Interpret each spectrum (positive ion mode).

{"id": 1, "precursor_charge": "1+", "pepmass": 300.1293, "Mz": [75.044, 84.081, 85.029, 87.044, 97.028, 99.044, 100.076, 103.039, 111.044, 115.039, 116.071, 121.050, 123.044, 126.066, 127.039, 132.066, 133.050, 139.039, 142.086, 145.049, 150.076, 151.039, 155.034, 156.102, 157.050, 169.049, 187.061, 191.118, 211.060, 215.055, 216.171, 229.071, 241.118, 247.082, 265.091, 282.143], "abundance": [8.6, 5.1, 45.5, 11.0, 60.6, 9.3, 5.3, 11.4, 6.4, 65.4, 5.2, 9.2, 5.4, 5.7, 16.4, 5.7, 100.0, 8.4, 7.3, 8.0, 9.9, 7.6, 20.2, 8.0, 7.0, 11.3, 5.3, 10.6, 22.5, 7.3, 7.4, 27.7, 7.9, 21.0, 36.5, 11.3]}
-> Ion C10H22NO9+, likely [M+NH4]+ of C10H18O9; structure open. (p = 0.90). RT 40 s.
Assigned peaks: 265.091 C10H17O8+ loss of H2O + NH3; 247.082 C10H15O7+ loss of 2 H2O + NH3; 229.071 C10H13O6+ loss of H9NO3; 215.055 C9H11O6+ loss of CH11NO3; 211.060 C10H11O5+ loss of H11NO4; 187.061 C8H11O5+; 169.049 C8H9O4+; 157.050 C7H9O4+; 156.102 C8H14NO2+; 155.034 C7H7O4+; 151.039 C8H7O3+; 150.076 C5H12NO4+; 145.049 C6H9O4+; 139.039 C7H7O3+; 133.050 C5H9O4+; 127.039 C6H7O3+; 123.044 C7H7O2+; 121.050 C4H9O4+; 115.039 C5H7O3+; 111.044 C6H7O2+; 103.039 C4H7O3+; 99.044 C5H7O2+; 97.028 C5H5O2+; 87.044 C4H7O2+; 85.029 C4H5O2+; 75.044 C3H7O2+

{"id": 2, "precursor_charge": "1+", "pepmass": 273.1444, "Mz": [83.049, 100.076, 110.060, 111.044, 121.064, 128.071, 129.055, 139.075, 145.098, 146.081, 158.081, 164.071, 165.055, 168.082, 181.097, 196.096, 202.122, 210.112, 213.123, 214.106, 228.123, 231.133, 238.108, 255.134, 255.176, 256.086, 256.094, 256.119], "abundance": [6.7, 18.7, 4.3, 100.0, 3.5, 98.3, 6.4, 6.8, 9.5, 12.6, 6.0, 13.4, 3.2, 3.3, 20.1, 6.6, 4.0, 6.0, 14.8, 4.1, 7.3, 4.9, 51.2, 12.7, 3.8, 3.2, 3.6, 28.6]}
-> Ion C12H21N2O5+, likely [M+H]+ of C12H20N2O5; structure open. (p = 0.89). RT 122 s.
Assigned peaks: 256.119 C12H18NO5+ loss of NH3; 255.134 C12H19N2O4+ loss of H2O; 238.108 C12H16NO4+ loss of H2O + NH3; 228.123 C11H18NO4+ loss of CH3NO; 213.123 C10H17N2O3+ loss of C2H4O2; 210.112 C11H16NO3+ loss of CH5NO2; 196.096 C10H14NO3+ loss of C2H7NO2; 181.097 C9H13N2O2+ loss of C3H8O3; 164.071 C9H10NO2+; 158.081 C7H12NO3+; 146.081 C6H12NO3+; 145.098 C6H13N2O2+; 139.075 C8H11O2+; 129.055 C6H9O3+; 128.071 C6H10NO2+; 111.044 C6H7O2+; 110.060 C6H8NO+; 100.076 C5H10NO+; 83.049 C5H7O+

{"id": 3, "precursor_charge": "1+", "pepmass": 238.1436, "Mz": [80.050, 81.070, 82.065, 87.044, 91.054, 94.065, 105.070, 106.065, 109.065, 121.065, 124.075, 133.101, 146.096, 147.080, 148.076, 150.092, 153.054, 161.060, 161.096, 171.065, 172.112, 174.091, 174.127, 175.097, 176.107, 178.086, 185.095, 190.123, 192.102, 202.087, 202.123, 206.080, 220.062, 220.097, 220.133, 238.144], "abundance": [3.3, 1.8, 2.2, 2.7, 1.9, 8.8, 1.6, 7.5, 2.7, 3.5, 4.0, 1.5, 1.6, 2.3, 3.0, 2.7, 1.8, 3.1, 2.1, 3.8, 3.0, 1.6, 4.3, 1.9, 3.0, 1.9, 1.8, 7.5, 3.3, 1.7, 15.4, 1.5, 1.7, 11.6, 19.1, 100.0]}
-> The ion is C13H20NO3+. (p = 1.00). RT 127 s.
Assigned peaks: 238.144 C13H20NO3+ (precursor); 220.133 C13H18NO2+ loss of H2O; 202.123 C13H16NO+ loss of 2 H2O; 192.102 C11H14NO2+ loss of C2H6O; 190.123 C12H16NO+ loss of CH4O2; 185.095 C13H13O+ loss of 2 H2O + NH3; 178.086 C10H12NO2+ loss of C3H8O; 176.107 C11H14NO+ loss of C2H6O2; 174.127 C12H16N+ loss of CH2O2 + H2O; 174.091 C11H12NO+ loss of C2H8O2; 172.112 C12H14N+ loss of CH6O3; 161.096 C11H13O+ loss of C2H7NO2; 161.060 C10H9O2+ loss of C3H11NO; 153.054 C8H9O3+ loss of C5H11N; 150.092 C9H12NO+ loss of C4H8O2; 148.076 C9H10NO+ loss of C4H10O2; 147.080 C10H11O+ loss of C3H9NO2; 146.096 C10H12N+ loss of C3H8O3; 133.101 C10H13+; 124.075 C7H10NO+; 121.065 C8H9O+; 109.065 C7H9O+; 106.065 C7H8N+; 105.070 C8H9+; 94.065 C6H8N+; 91.054 C7H7+; 87.044 C4H7O2+; 82.065 C5H8N+; 81.070 C6H9+; 80.050 C5H6N+

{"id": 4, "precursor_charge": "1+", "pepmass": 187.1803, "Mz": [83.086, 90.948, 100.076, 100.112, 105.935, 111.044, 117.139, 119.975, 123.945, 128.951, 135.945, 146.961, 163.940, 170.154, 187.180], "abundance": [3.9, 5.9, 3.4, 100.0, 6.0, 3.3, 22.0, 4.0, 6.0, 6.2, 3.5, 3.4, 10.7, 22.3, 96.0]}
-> Ion C10H23N2O+, likely [M+H]+ of C10H22N2O; structure open. (p = 0.97). RT 130 s.
Assigned peaks: 187.180 C10H23N2O+ (precursor); 170.154 C10H20NO+ loss of NH3; 117.139 C6H17N2+ loss of C4H6O; 100.112 C6H14N+ loss of C4H9NO
Chance of each structure for C10H22N2O [M+H]+: N-(6-aminohexyl)butanamide, CCCC(=O)NCCCCCCN (in silico): 0.17; something else: 0.83

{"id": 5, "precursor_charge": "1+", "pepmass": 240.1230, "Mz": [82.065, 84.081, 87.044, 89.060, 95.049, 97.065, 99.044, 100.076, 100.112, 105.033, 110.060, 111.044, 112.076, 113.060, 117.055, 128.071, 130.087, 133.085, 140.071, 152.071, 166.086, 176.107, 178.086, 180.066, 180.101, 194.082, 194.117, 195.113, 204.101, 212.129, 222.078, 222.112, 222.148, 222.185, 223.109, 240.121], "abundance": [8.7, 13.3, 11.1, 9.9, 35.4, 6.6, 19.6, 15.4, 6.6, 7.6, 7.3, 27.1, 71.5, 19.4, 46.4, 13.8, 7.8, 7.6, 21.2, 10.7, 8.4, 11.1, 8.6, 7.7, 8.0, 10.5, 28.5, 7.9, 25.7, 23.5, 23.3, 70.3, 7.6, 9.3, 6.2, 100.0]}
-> Not annotated. RT 135 s.

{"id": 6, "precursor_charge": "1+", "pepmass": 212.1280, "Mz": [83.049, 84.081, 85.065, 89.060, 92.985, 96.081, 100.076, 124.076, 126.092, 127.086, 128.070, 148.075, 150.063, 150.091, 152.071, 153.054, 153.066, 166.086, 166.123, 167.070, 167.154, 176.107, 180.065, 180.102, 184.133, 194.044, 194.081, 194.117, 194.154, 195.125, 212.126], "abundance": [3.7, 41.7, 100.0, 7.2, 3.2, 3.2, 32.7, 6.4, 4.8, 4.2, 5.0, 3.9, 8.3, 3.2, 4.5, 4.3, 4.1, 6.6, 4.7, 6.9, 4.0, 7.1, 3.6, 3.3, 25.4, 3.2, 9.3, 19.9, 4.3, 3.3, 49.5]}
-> The ion is C11H18NO3+. (p = 1.00). RT 138 s.
Assigned peaks: 212.126 C11H18NO3+ (precursor); 184.133 C10H18NO2+ loss of CO; 176.107 C11H14NO+ loss of 2 H2O; 167.070 C9H11O3+ loss of C2H7N; 166.123 C10H16NO+ loss of CH2O2; 166.086 C9H12NO2+ loss of C2H6O; 153.054 C8H9O3+ loss of C3H9N; 152.071 C8H10NO2+ loss of C3H8O; 128.070 C6H10NO2+ loss of C5H8O; 126.092 C7H12NO+ loss of C4H6O2; 124.076 C7H10NO+ loss of C4H8O2; 100.076 C5H10NO+; 85.065 C5H9O+; 84.081 C5H10N+

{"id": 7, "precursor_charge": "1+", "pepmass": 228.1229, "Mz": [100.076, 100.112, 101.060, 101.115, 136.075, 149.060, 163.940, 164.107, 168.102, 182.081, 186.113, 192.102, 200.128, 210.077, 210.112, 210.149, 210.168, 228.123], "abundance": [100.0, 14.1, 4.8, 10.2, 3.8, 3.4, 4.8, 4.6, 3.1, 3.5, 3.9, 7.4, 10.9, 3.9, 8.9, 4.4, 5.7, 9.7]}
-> The ion is C11H18NO4+. (p = 1.00). RT 143 s.
Assigned peaks: 228.123 C11H18NO4+ (precursor); 210.112 C11H16NO3+ loss of H2O; 200.128 C10H18NO3+ loss of CO; 192.102 C11H14NO2+ loss of 2 H2O; 164.107 C10H14NO+ loss of CH2O2 + H2O; 101.060 C5H9O2+; 100.112 C6H14N+; 100.076 C5H10NO+

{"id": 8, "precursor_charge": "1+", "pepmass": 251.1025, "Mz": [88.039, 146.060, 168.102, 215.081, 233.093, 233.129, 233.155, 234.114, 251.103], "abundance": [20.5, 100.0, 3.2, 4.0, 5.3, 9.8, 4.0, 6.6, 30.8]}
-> Ion C12H15N2O4+, likely [M+H]+ of C12H14N2O4; structure open. (p = 0.78). RT 146 s.
Assigned peaks: 251.103 C12H15N2O4+ (precursor); 233.093 C12H13N2O3+ loss of H2O; 215.081 C12H11N2O2+ loss of 2 H2O; 146.060 C9H8NO+; 88.039 C3H6NO2+
Chance of each structure for C12H14N2O4 [M+H]+: COC(=O)C(N)CC1(O)C(=O)Nc2ccccc21 (in silico): 0.10; something else: 0.90

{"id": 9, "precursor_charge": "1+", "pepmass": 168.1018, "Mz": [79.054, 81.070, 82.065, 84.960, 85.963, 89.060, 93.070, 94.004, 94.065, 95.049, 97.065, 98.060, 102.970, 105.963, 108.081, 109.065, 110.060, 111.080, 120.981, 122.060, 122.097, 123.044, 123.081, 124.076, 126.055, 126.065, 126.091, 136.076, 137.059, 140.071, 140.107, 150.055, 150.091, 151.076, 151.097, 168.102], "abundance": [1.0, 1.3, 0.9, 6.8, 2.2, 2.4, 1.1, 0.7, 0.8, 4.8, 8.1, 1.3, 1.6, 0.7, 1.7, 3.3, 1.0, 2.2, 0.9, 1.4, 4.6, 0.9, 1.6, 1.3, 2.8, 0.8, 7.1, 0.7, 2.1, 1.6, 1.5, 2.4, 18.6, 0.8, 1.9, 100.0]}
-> The ion is C9H14NO2+. (p = 1.00). RT 148 s.
Assigned peaks: 168.102 C9H14NO2+ (precursor); 151.076 C9H11O2+ loss of NH3; 150.091 C9H12NO+ loss of H2O; 140.107 C8H14NO+ loss of CO; 140.071 C7H10NO2+ loss of C2H4; 137.059 C8H9O2+ loss of CH5N; 126.091 C7H12NO+ loss of C2H2O; 126.055 C6H8NO2+ loss of C3H6; 124.076 C7H10NO+ loss of C2H4O; 123.081 C8H11O+ loss of CH3NO; 123.044 C7H7O2+ loss of C2H7N; 122.097 C8H12N+ loss of CH2O2; 122.060 C7H8NO+ loss of C2H6O; 111.080 C7H11O+ loss of C2H3NO; 110.060 C6H8NO+ loss of C3H6O; 109.065 C7H9O+ loss of C2H5NO; 108.081 C7H10N+ loss of C2H4O2; 98.060 C5H8NO+ loss of C4H6O; 97.065 C6H9O+ loss of C3H5NO; 95.049 C6H7O+ loss of C3H7NO; 94.065 C6H8N+ loss of C3H6O2; 93.070 C7H9+ loss of C2H5NO2; 82.065 C5H8N+ loss of C4H6O2; 81.070 C6H9+ loss of C3H5NO2; 79.054 C6H7+ loss of C3H7NO2

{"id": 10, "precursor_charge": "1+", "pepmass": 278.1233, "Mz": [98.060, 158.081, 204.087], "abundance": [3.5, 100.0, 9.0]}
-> Ion C11H20NO7+, likely [M+H]+ of C11H19NO7; structure open. Likely class: Carboxylic acids and derivatives. (p = 0.97). RT 154 s.
Assigned peaks: 204.087 C8H14NO5+ loss of C3H6O2; 158.081 C7H12NO3+

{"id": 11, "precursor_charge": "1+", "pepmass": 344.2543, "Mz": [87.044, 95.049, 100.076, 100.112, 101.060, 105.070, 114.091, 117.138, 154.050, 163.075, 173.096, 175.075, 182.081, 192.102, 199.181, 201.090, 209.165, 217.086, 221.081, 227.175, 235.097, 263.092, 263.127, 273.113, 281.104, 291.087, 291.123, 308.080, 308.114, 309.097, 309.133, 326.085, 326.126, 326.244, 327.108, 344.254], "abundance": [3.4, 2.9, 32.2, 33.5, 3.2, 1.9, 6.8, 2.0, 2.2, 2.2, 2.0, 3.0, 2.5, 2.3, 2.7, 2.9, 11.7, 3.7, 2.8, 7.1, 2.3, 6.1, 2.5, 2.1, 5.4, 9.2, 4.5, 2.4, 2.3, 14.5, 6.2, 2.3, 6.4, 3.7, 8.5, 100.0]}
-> Ion C17H34N3O4+, likely [M+H]+ of C17H33N3O4; structure open. (p = 0.96). RT 167 s.
Assigned peaks: 344.254 C17H34N3O4+ (precursor); 326.244 C17H32N3O3+ loss of H2O; 227.175 C12H23N2O2+; 209.165 C12H21N2O+; 199.181 C11H23N2O+; 182.081 C9H12NO3+; 175.075 C11H11O2+; 173.096 C12H13O+; 154.050 C7H8NO3+; 117.138 C6H17N2+; 114.091 C6H12NO+; 105.070 C8H9+; 101.060 C5H9O2+; 100.112 C6H14N+; 100.076 C5H10NO+; 95.049 C6H7O+; 87.044 C4H7O2+

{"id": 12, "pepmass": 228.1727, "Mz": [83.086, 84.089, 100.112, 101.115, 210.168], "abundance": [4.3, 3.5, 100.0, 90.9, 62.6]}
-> No confident match or formula. RT 178 s.

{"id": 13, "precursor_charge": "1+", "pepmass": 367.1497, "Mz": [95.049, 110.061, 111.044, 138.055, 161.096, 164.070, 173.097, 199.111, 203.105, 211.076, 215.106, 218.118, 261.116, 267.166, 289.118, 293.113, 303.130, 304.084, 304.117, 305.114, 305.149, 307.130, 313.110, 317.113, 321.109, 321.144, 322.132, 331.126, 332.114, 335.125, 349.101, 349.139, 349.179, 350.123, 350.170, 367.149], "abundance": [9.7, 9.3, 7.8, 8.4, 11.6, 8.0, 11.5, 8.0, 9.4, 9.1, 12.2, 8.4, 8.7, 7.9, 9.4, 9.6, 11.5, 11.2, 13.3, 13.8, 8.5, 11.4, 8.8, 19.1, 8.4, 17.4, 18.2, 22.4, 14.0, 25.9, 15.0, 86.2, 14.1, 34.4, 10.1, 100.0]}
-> Ion C17H23N2O7+, likely [M+H]+ of C17H22N2O7; structure open. (p = 0.79). RT 182 s.
Assigned peaks: 367.149 C17H23N2O7+ (precursor); 350.123 C17H20NO7+ loss of NH3; 349.139 C17H21N2O6+ loss of H2O; 335.125 C16H19N2O6+ loss of CH4O; 332.114 C17H18NO6+ loss of H2O + NH3; 321.109 C15H17N2O6+ loss of C2H6O; 317.113 C16H17N2O5+ loss of CH6O2; 307.130 C15H19N2O5+ loss of C2H4O2; 305.114 C15H17N2O5+ loss of C2H6O2; 304.117 C16H18NO5+ loss of CH5NO2; 293.113 C14H17N2O5+ loss of C3H6O2; 289.118 C15H17N2O4+ loss of C2H6O3; 218.118 C13H16NO2+; 215.106 C14H15O2+; 211.076 C14H11O2+; 173.097 C12H13O+; 164.070 C9H10NO2+; 161.096 C11H13O+; 138.055 C7H8NO2+; 111.044 C6H7O2+; 110.061 C6H8NO+; 95.049 C6H7O+

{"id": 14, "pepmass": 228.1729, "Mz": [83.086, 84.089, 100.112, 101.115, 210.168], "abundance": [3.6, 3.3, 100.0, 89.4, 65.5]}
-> Not annotated. RT 184 s.

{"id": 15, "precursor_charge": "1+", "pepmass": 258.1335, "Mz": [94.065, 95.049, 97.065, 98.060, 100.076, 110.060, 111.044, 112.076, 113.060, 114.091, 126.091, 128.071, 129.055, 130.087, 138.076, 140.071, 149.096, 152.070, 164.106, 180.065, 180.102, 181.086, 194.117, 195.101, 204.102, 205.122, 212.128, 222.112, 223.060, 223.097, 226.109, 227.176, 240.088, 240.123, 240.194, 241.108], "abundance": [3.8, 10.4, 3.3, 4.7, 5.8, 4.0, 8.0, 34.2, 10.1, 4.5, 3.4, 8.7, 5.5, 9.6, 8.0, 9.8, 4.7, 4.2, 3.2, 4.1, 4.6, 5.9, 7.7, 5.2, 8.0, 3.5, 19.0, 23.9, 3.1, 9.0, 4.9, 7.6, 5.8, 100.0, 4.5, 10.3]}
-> The ion is C12H20NO5+. (p = 1.00). RT 185 s.
Assigned peaks: 241.108 C12H17O5+ loss of NH3; 240.123 C12H18NO4+ loss of H2O; 223.097 C12H15O4+ loss of H2O + NH3; 222.112 C12H16NO3+ loss of 2 H2O; 212.128 C11H18NO3+ loss of CH2O2; 204.102 C12H14NO2+ loss of 3 H2O; 195.101 C11H15O3+ loss of CH5NO2; 194.117 C11H16NO2+ loss of CH2O2 + H2O; 181.086 C10H13O3+ loss of C2H7NO2; 180.102 C10H14NO2+ loss of C2H6O3; 180.065 C9H10NO3+ loss of C3H10O2; 152.070 C8H10NO2+; 149.096 C10H13O+; 140.071 C7H10NO2+; 138.076 C4H12NO4+; 130.087 C6H12NO2+; 129.055 C6H9O3+; 128.071 C6H10NO2+; 114.091 C6H12NO+; 113.060 C6H9O2+; 112.076 C6H10NO+; 111.044 C6H7O2+; 110.060 C6H8NO+; 100.076 C5H10NO+; 98.060 C5H8NO+; 95.049 C6H7O+

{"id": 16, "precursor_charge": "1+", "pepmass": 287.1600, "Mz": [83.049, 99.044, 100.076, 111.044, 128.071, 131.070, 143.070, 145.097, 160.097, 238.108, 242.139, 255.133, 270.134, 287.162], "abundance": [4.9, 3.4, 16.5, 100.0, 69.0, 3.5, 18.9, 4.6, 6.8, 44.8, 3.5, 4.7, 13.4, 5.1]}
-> Ion formula probably C13H23N2O5+. (p = 0.85). RT 185 s.
Assigned peaks: 287.162 C13H23N2O5+ (precursor); 270.134 C13H20NO5+ loss of NH3; 238.108 C12H16NO4+ loss of CH7NO; 160.097 C7H14NO3+; 145.097 C6H13N2O2+; 143.070 C7H11O3+; 128.071 C6H10NO2+; 111.044 C6H7O2+; 100.076 C5H10NO+; 83.049 C5H7O+

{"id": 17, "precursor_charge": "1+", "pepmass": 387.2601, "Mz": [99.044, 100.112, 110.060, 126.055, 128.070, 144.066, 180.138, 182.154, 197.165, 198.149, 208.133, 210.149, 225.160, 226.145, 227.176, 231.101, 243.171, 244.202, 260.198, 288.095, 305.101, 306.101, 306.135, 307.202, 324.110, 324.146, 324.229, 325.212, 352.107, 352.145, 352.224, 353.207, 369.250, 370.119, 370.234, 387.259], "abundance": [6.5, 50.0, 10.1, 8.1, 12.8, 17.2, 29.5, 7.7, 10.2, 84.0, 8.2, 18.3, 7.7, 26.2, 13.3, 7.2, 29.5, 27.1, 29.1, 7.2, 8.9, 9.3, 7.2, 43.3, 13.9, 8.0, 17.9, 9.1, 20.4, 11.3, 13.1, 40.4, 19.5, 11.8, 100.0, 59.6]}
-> Ion C18H35N4O5+, likely [M+H]+ of C18H34N4O5; structure open. (p = 0.87). RT 192 s.
Assigned peaks: 387.259 C18H35N4O5+ (precursor); 370.234 C18H32N3O5+ loss of NH3; 369.250 C18H33N4O4+ loss of H2O; 352.224 C18H30N3O4+ loss of H2O + NH3; 325.212 C17H29N2O4+ loss of CH6N2O; 324.229 C17H30N3O3+ loss of CH5NO2; 307.202 C17H27N2O3+ loss of CH8N2O2; 260.198 C12H26N3O3+; 244.202 C12H26N3O2+; 243.171 C12H23N2O3+; 227.176 C12H23N2O2+; 226.145 C12H20NO3+; 225.160 C12H21N2O2+; 210.149 C12H20NO2+; 208.133 C12H18NO2+; 198.149 C11H20NO2+; 197.165 C11H21N2O+; 182.154 C11H20NO+; 180.138 C11H18NO+; 144.066 C6H10NO3+; 128.070 C6H10NO2+; 126.055 C6H8NO2+; 110.060 C6H8NO+; 100.112 C6H14N+; 99.044 C5H7O2+

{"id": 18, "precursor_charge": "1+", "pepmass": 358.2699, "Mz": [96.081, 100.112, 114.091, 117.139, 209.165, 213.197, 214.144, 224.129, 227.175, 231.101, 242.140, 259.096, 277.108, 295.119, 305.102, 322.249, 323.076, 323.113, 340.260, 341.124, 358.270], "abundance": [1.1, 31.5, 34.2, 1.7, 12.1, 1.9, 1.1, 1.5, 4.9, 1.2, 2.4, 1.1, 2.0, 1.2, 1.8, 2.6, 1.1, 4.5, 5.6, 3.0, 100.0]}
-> Ion C18H36N3O4+, likely [M+H]+ of C18H35N3O4; structure open. (p = 0.97). RT 196 s.
Assigned peaks: 358.270 C18H36N3O4+ (precursor); 340.260 C18H34N3O3+ loss of H2O; 322.249 C18H32N3O2+ loss of 2 H2O; 242.140 C12H20NO4+; 227.175 C12H23N2O2+; 213.197 C12H25N2O+; 209.165 C12H21N2O+; 117.139 C6H17N2+; 114.091 C6H12NO+; 100.112 C6H14N+
Chance of each structure for C18H35N3O4 [M+H]+: 6-[6-(6-aminohexanoylamino)hexanoylamino]hexanoic acid, NCCCCCC(=O)NCCCCCC(=O)NCCCCCC(=O)O: 0.06; NCCCCCCNC(=O)CCCCC(=O)NCCCCCC(=O)O (in silico): 0.05; something else: 0.89

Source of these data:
Source given for the study: environmental samples
Acquired on: Q Exactive
Study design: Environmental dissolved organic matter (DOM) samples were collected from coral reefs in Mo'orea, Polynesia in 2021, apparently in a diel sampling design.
Material: reef water dissolved organic matter
Setting: coral reef
Title: Moorea2021 Diel PearlJam Recharge
